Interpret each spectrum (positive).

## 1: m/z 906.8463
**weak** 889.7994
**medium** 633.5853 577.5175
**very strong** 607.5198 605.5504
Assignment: Ion formula probably C57H112NO6+. Elutes at 29.3 min.
Fragment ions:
577.5175 C37H69O4+
605.5504 C39H73O4+

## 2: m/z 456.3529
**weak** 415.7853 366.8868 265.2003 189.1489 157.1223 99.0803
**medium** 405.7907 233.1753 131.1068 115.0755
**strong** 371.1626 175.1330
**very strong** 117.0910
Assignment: C22H50NO8+; most likely C22H46O8 as [M+NH4]+. No structure assigned. Likely class: Organooxygen compounds. Elutes at 3.7 min.
Candidates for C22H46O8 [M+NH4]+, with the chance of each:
0.09 COC(C)COC(C)COC(C)COC(C)COC(C)COC(C)COC(C)CO
0.07 COCC(C)OCC(C)OCC(C)OCC(C)OCC(C)OCC(C)OCC(C)O
0.84 none of these
Fragment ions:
99.0803 C6H11O+
115.0755 C6H11O2+
117.0910 C6H13O2+
131.1068 C7H15O2+
175.1330 C9H19O3+
189.1489 C10H21O3+
233.1753 C12H25O4+

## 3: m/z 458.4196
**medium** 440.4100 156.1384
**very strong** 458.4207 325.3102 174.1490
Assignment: C27H56NO4+; most likely C27H55NO4 as [M+H]+. No structure assigned. Likely class: Fatty Acyls. Elutes at 14.6 min.
Candidates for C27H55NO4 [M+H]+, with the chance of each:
0.10 CCCCCCCCCCCCCCCCCC(=O)OC(C)CN(CC(C)O)CC(C)O (in silico)
0.90 none of these
Fragment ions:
156.1384 C9H18NO+
174.1490 C9H20NO2+
325.3102 C21H41O2+ (C6H15NO2 lost)
440.4100 C27H54NO3+ (H2O lost)
458.4207 C27H56NO4+ (precursor)

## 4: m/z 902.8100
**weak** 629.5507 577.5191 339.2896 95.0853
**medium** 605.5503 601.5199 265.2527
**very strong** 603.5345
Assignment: C57H108NO6+; most likely C57H104O6 as [M+NH4]+. No structure assigned. Likely class: Glycerolipids. Elutes at 28.8 min.
Fragment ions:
265.2527 C18H33O+
601.5199 C39H69O4+
603.5345 C39H71O4+
605.5503 C39H73O4+
629.5507 C41H73O4+

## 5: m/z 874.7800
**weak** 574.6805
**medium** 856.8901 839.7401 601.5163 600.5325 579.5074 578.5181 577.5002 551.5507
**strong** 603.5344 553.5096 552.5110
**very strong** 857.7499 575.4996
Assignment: triacylglycerol; TG 52:3; C55H100O6; [M+NH4]+. Sum composition; the individual chains are not resolved. Elutes at 27.5 min.
Fragment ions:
601.5163 C39H69O4+
603.5344 C39H71O4+

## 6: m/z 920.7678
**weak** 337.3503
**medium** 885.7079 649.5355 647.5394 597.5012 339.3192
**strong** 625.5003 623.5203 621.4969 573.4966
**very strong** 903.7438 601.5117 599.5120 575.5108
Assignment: The ion is C59H102NO6+. Likely class: Glycerolipids. Elutes at 26.8 min.
Fragment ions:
621.4969 C37H67NO6+•
647.5394 C44H71O3+
903.7438 C59H99O6+ (NH3 lost)

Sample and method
Acquired on: LTQ Velos ETD
Study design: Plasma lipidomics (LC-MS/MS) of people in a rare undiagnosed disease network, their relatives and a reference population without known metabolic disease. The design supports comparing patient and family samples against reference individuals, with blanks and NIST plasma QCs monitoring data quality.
Method: LC-MS/MS lipidomics positive mode
Run type: pooled QC
Project: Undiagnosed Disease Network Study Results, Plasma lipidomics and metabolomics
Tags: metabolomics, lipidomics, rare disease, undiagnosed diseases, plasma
